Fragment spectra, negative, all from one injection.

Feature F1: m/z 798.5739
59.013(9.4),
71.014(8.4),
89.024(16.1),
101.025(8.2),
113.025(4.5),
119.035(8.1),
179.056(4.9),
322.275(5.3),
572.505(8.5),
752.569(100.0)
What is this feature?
Ion formula C44H80NO11-; adduct and structure open. (p = 1.00).
Fragment ions: 59.013 = C2H3O2-; 71.014 = C3H3O2-; 89.024 = C3H5O3-; 101.025 = C4H5O3-; 113.025 = C5H5O3-; 119.035 = C4H7O4-; 179.056 = C6H11O6-; 322.275 = C20H36NO2-; 572.505 = C37H66NO3-; 752.569 = C43H78NO9-

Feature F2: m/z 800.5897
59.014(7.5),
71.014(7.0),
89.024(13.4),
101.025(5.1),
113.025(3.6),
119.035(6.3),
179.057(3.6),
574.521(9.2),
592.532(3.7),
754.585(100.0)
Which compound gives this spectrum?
Ion formula C44H82NO11-; adduct and structure open. Class: Sphingolipids. (p = 0.98).
Fragment ions: 59.014 = C2H3O2-; 71.014 = C3H3O2-; 89.024 = C3H5O3-; 101.025 = C4H5O3-; 119.035 = C4H7O4-; 574.521 = C37H68NO3-; 754.585 = C43H80NO9-

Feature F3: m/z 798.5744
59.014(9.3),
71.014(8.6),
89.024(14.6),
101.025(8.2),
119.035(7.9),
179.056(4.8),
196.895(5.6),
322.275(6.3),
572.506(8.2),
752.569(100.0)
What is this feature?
Ion formula C44H80NO11-; adduct and structure open. (p = 1.00).
Fragment ions: 59.014 = C2H3O2-; 71.014 = C3H3O2-; 89.024 = C3H5O3-; 101.025 = C4H5O3-; 119.035 = C4H7O4-; 179.056 = C6H11O6-; 322.275 = C20H36NO2-; 572.506 = C37H66NO3-; 752.569 = C43H78NO9-

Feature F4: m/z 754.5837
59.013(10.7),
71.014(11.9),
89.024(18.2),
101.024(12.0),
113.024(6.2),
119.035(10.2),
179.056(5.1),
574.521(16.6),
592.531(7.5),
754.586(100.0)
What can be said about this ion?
Ion formula C43H80NO9-; adduct and structure open. Class: Sphingolipids. (p = 1.00).
Fragment ions: 59.013 = C2H3O2-; 71.014 = C3H3O2-; 89.024 = C3H5O3-; 101.024 = C4H5O3-; 113.024 = C5H5O3-; 119.035 = C4H7O4-; 179.056 = C6H11O6-; 574.521 = C37H68NO3-; 592.531 = C37H70NO4-; 754.586 = precursor

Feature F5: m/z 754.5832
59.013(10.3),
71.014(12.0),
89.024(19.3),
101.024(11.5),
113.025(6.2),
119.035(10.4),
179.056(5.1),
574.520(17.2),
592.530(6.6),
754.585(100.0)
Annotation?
Ion formula C43H80NO9-; adduct and structure open. (p = 1.00).
Fragment ions: 59.013 = C2H3O2-; 71.014 = C3H3O2-; 89.024 = C3H5O3-; 101.024 = C4H5O3-; 113.025 = C5H5O3-; 119.035 = C4H7O4-; 179.056 = C6H11O6-; 574.520 = C37H68NO3-; 592.530 = C37H70NO4-; 754.585 = precursor

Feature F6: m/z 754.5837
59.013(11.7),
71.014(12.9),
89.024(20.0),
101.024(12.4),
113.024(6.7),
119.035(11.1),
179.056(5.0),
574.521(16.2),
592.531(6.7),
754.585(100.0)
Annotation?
Ion formula C43H80NO9-; adduct and structure open. (p = 1.00).
Fragment ions: 59.013 = C2H3O2-; 71.014 = C3H3O2-; 89.024 = C3H5O3-; 101.024 = C4H5O3-; 113.024 = C5H5O3-; 119.035 = C4H7O4-; 179.056 = C6H11O6-; 574.521 = C37H68NO3-; 592.531 = C37H70NO4-; 754.585 = precursor

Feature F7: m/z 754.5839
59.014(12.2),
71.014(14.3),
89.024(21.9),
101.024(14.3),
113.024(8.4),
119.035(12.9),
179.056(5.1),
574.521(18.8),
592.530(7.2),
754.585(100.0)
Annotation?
Ion formula C43H80NO9-; adduct and structure open. (p = 1.00).
Fragment ions: 59.014 = C2H3O2-; 71.014 = C3H3O2-; 89.024 = C3H5O3-; 101.024 = C4H5O3-; 113.024 = C5H5O3-; 119.035 = C4H7O4-; 179.056 = C6H11O6-; 574.521 = C37H68NO3-; 592.530 = C37H70NO4-; 754.585 = precursor

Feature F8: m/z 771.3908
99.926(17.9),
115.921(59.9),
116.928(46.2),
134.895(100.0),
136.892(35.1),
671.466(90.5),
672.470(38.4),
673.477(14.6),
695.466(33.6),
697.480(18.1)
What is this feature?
No annotation.

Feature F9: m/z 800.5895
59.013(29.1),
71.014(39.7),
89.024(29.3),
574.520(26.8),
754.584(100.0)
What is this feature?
Ion formula C44H82NO11-; adduct and structure open. (p = 0.98).
Fragment ions: 59.013 = C2H3O2-; 71.014 = C3H3O2-; 89.024 = C3H5O3-; 574.520 = C37H68NO3-; 754.584 = C43H80NO9-

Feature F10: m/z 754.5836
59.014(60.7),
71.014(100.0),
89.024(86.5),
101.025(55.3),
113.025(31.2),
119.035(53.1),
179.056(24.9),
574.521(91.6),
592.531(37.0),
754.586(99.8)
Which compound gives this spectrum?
Ion formula C43H80NO9-; adduct and structure open. (p = 1.00).
Fragment ions: 59.014 = C2H3O2-; 71.014 = C3H3O2-; 89.024 = C3H5O3-; 101.025 = C4H5O3-; 113.025 = C5H5O3-; 119.035 = C4H7O4-; 179.056 = C6H11O6-; 574.521 = C37H68NO3-; 592.531 = C37H70NO4-; 754.586 = precursor

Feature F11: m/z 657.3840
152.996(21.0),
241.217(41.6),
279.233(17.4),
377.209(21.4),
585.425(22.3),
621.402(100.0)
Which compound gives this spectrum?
Unassigned.

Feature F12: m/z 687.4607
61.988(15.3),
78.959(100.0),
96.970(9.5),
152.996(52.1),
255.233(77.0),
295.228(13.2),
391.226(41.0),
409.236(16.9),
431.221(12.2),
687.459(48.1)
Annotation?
Ion formula C37H68O9P-; adduct and structure open. (p = 0.99).
Fragment ions: 78.959 = O3P-; 96.970 = H2O4P-; 152.996 = C3H6O5P-; 255.233 = C16H31O2-; 295.228 = C18H31O3-; 391.226 = C19H36O6P-; 409.236 = C19H38O7P-; 431.221 = C21H36O7P-; 687.459 = precursor

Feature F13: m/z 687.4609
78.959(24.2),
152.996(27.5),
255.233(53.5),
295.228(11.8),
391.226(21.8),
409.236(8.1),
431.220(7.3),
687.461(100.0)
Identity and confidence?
Ion formula C37H68O9P-; adduct and structure open. (p = 0.99).
Fragment ions: 78.959 = O3P-; 152.996 = C3H6O5P-; 255.233 = C16H31O2-; 295.228 = C18H31O3-; 391.226 = C19H36O6P-; 409.236 = C19H38O7P-; 431.220 = C21H36O7P-; 687.461 = precursor

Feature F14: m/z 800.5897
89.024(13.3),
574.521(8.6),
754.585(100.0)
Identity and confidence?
Ion formula C44H82NO11-; adduct and structure open. (p = 0.99).
Fragment ions: 89.024 = C3H5O3-; 574.521 = C37H68NO3-; 754.585 = C43H80NO9-

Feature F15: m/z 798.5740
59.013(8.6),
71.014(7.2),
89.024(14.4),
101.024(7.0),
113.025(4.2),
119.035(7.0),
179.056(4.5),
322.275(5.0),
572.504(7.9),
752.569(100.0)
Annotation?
Ion formula C44H80NO11-; adduct and structure open. (p = 1.00).
Fragment ions: 59.013 = C2H3O2-; 71.014 = C3H3O2-; 89.024 = C3H5O3-; 101.024 = C4H5O3-; 113.025 = C5H5O3-; 119.035 = C4H7O4-; 179.056 = C6H11O6-; 322.275 = C20H36NO2-; 572.504 = C37H66NO3-; 752.569 = C43H78NO9-

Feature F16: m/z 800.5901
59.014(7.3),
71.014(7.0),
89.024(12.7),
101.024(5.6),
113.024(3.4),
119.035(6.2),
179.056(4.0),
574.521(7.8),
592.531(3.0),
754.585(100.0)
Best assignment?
Ion formula C44H82NO11-; adduct and structure open. (p = 0.98).
Fragment ions: 59.014 = C2H3O2-; 71.014 = C3H3O2-; 89.024 = C3H5O3-; 101.024 = C4H5O3-; 119.035 = C4H7O4-; 179.056 = C6H11O6-; 574.521 = C37H68NO3-; 754.585 = C43H80NO9-

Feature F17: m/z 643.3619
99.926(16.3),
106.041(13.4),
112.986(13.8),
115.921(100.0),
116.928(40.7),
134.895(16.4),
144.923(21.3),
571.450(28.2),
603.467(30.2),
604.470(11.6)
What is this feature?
Unknown.

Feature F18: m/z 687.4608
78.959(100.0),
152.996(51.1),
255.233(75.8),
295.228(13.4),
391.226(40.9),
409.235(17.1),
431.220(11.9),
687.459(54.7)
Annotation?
Lipid PA 34:2;O (C37H69O9P, [M-H]-); chains and positions are not fixed. (p = 0.97).
Fragment ions: 78.959 = O3P-; 152.996 = C3H6O5P-; 255.233 = C16H31O2-; 295.228 = C18H31O3-; 391.226 = C19H36O6P-; 409.235 = C19H38O7P-; 431.220 = C21H36O7P-; 687.459 = precursor

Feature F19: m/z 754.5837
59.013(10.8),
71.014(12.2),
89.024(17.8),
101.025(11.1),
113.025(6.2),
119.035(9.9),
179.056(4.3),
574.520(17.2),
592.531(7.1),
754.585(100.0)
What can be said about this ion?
Ion formula C43H80NO9-; adduct and structure open. (p = 1.00).
Fragment ions: 59.013 = C2H3O2-; 71.014 = C3H3O2-; 89.024 = C3H5O3-; 101.025 = C4H5O3-; 113.025 = C5H5O3-; 119.035 = C4H7O4-; 179.056 = C6H11O6-; 574.520 = C37H68NO3-; 592.531 = C37H70NO4-; 754.585 = precursor

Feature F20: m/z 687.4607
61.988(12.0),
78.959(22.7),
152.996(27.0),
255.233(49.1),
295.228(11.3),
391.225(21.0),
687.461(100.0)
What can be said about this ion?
Ion formula C37H68O9P-; adduct and structure open. (p = 0.99).
Fragment ions: 78.959 = O3P-; 152.996 = C3H6O5P-; 255.233 = C16H31O2-; 295.228 = C18H31O3-; 391.225 = C19H36O6P-; 687.461 = precursor

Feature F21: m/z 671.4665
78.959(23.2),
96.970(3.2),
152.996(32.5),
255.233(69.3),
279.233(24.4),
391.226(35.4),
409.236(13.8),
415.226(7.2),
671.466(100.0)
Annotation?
phosphatidic acid; PA 16:0_18:2; C37H69O8P; [M-H]-.
Fragment ions: 78.959 = O3P-; 96.970 = H2O4P-; 152.996 = C3H6O5P-; 255.233 = C16H31O2-; 279.233 = C18H31O2-; 391.226 = C19H36O6P-; 409.236 = C19H38O7P-; 415.226 = C21H36O6P-; 671.466 = precursor

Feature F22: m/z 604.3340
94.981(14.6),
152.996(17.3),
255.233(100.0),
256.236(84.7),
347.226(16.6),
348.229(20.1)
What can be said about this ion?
Not annotated.

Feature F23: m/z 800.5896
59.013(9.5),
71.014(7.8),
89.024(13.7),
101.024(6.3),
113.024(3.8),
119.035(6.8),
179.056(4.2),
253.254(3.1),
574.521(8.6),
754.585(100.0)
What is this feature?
Ion formula C44H82NO11-; adduct and structure open. (p = 0.98).
Fragment ions: 59.013 = C2H3O2-; 71.014 = C3H3O2-; 89.024 = C3H5O3-; 101.024 = C4H5O3-; 119.035 = C4H7O4-; 179.056 = C6H11O6-; 574.521 = C37H68NO3-; 754.585 = C43H80NO9-

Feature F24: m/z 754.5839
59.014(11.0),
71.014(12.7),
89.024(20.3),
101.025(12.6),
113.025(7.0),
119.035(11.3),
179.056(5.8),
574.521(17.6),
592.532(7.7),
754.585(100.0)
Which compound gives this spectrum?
Ion formula C43H80NO9-; adduct and structure open. (p = 1.00).
Fragment ions: 59.014 = C2H3O2-; 71.014 = C3H3O2-; 89.024 = C3H5O3-; 101.025 = C4H5O3-; 113.025 = C5H5O3-; 119.035 = C4H7O4-; 179.056 = C6H11O6-; 574.521 = C37H68NO3-; 592.532 = C37H70NO4-; 754.585 = precursor

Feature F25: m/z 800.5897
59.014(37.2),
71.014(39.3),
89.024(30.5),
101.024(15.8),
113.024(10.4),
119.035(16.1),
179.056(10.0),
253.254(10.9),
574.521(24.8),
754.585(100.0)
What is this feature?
Ion formula C44H82NO11-; adduct and structure open. (p = 0.98).
Fragment ions: 59.014 = C2H3O2-; 71.014 = C3H3O2-; 89.024 = C3H5O3-; 101.024 = C4H5O3-; 113.024 = C5H5O3-; 119.035 = C4H7O4-; 179.056 = C6H11O6-; 253.254 = C17H33O-; 574.521 = C37H68NO3-; 754.585 = C43H80NO9-

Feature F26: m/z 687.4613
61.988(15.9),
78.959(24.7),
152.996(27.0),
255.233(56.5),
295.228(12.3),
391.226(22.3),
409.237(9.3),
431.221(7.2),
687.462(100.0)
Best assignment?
Ion formula C37H68O9P-; adduct and structure open. Class: Glycerophospholipids. (p = 0.99).
Fragment ions: 78.959 = O3P-; 152.996 = C3H6O5P-; 255.233 = C16H31O2-; 295.228 = C18H31O3-; 391.226 = C19H36O6P-; 409.237 = C19H38O7P-; 431.221 = C21H36O7P-; 687.462 = precursor

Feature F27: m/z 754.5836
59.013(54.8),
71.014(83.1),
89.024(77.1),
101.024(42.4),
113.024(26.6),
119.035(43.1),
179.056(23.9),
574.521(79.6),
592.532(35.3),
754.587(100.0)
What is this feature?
Ion formula C43H80NO9-; adduct and structure open. (p = 1.00).
Fragment ions: 59.013 = C2H3O2-; 71.014 = C3H3O2-; 89.024 = C3H5O3-; 101.024 = C4H5O3-; 113.024 = C5H5O3-; 119.035 = C4H7O4-; 179.056 = C6H11O6-; 574.521 = C37H68NO3-; 592.532 = C37H70NO4-; 754.587 = precursor

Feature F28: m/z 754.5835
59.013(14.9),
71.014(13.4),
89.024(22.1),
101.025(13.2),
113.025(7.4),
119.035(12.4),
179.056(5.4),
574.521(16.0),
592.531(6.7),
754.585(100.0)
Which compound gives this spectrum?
Ion formula C43H80NO9-; adduct and structure open. Class: Sphingolipids. (p = 1.00).
Fragment ions: 59.013 = C2H3O2-; 71.014 = C3H3O2-; 89.024 = C3H5O3-; 101.025 = C4H5O3-; 113.025 = C5H5O3-; 119.035 = C4H7O4-; 179.056 = C6H11O6-; 574.521 = C37H68NO3-; 592.531 = C37H70NO4-; 754.585 = precursor

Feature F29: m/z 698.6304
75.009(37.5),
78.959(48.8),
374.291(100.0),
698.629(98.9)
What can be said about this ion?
Ion formula C42H84NO6-; adduct and structure open. Class: Sphingolipids. (p = 0.90).
Fragment ions: 75.009 = C2H3O3-; 374.291 = C20H40NO5-; 698.629 = precursor

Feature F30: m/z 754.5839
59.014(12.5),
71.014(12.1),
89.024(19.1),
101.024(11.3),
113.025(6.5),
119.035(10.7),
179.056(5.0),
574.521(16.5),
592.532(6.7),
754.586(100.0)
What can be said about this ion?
Ion formula C43H80NO9-; adduct and structure open. (p = 1.00).
Fragment ions: 59.014 = C2H3O2-; 71.014 = C3H3O2-; 89.024 = C3H5O3-; 101.024 = C4H5O3-; 113.025 = C5H5O3-; 119.035 = C4H7O4-; 179.056 = C6H11O6-; 574.521 = C37H68NO3-; 592.532 = C37H70NO4-; 754.586 = precursor

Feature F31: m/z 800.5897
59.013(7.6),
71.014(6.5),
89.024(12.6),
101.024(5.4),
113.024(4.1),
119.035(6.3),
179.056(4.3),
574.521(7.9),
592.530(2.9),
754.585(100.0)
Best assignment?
Ion formula C44H82NO11-; adduct and structure open. (p = 0.98).
Fragment ions: 59.013 = C2H3O2-; 71.014 = C3H3O2-; 89.024 = C3H5O3-; 101.024 = C4H5O3-; 113.024 = C5H5O3-; 119.035 = C4H7O4-; 179.056 = C6H11O6-; 574.521 = C37H68NO3-; 754.585 = C43H80NO9-

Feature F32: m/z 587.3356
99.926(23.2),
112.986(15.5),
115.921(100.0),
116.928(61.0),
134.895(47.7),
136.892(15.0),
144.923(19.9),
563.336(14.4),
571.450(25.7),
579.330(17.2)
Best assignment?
Unassigned.

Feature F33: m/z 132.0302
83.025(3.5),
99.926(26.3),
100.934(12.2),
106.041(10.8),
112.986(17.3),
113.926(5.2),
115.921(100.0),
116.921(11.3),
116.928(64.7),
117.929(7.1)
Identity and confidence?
Not annotated.

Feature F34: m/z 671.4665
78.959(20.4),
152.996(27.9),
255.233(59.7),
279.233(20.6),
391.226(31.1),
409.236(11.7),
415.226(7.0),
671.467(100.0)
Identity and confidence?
phosphatidic acid; PA 16:0_18:2; C37H69O8P; [M-H]-.
Fragment ions: 78.959 = O3P-; 152.996 = C3H6O5P-; 255.233 = C16H31O2-; 279.233 = C18H31O2-; 391.226 = C19H36O6P-; 409.236 = C19H38O7P-; 415.226 = C21H36O6P-; 671.467 = precursor

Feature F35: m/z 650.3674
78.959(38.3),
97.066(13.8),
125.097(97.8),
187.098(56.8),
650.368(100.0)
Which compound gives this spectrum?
Ion C31H57NO11P-, likely [M-H]- of C31H58NO11P; structure open. (p = 0.97).
Candidates for C31H58NO11P [M-H]-, with the chance of each: CCCCCCCCCCCCCCCC(=O)OCC(COP(=O)(O)OCCNC=O)OC(=O)CCCCCCCC(=O)O (in silico) 0.19; other 0.81
Fragment ions: 78.959 = O3P-; 97.066 = C6H9O-; 125.097 = C8H13O-; 187.098 = C9H15O4-; 650.368 = precursor

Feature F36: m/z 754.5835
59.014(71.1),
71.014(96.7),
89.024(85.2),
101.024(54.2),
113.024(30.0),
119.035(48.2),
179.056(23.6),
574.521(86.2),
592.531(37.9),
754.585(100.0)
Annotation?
Ion formula C43H80NO9-; adduct and structure open. (p = 1.00).
Fragment ions: 59.014 = C2H3O2-; 71.014 = C3H3O2-; 89.024 = C3H5O3-; 101.024 = C4H5O3-; 113.024 = C5H5O3-; 119.035 = C4H7O4-; 179.056 = C6H11O6-; 574.521 = C37H68NO3-; 592.531 = C37H70NO4-; 754.585 = precursor

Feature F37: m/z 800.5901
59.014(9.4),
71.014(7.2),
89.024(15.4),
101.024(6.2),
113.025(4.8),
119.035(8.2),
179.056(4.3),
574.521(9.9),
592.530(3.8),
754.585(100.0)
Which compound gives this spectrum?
Ion formula C44H82NO11-; adduct and structure open. (p = 0.98).
Fragment ions: 59.014 = C2H3O2-; 71.014 = C3H3O2-; 89.024 = C3H5O3-; 101.024 = C4H5O3-; 113.025 = C5H5O3-; 119.035 = C4H7O4-; 179.056 = C6H11O6-; 574.521 = C37H68NO3-; 754.585 = C43H80NO9-

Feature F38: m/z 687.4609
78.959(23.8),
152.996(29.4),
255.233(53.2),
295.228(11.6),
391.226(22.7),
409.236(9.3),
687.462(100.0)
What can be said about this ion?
Ion formula C37H68O9P-; adduct and structure open. (p = 0.99).
Fragment ions: 78.959 = O3P-; 152.996 = C3H6O5P-; 255.233 = C16H31O2-; 295.228 = C18H31O3-; 391.226 = C19H36O6P-; 409.236 = C19H38O7P-; 687.462 = precursor
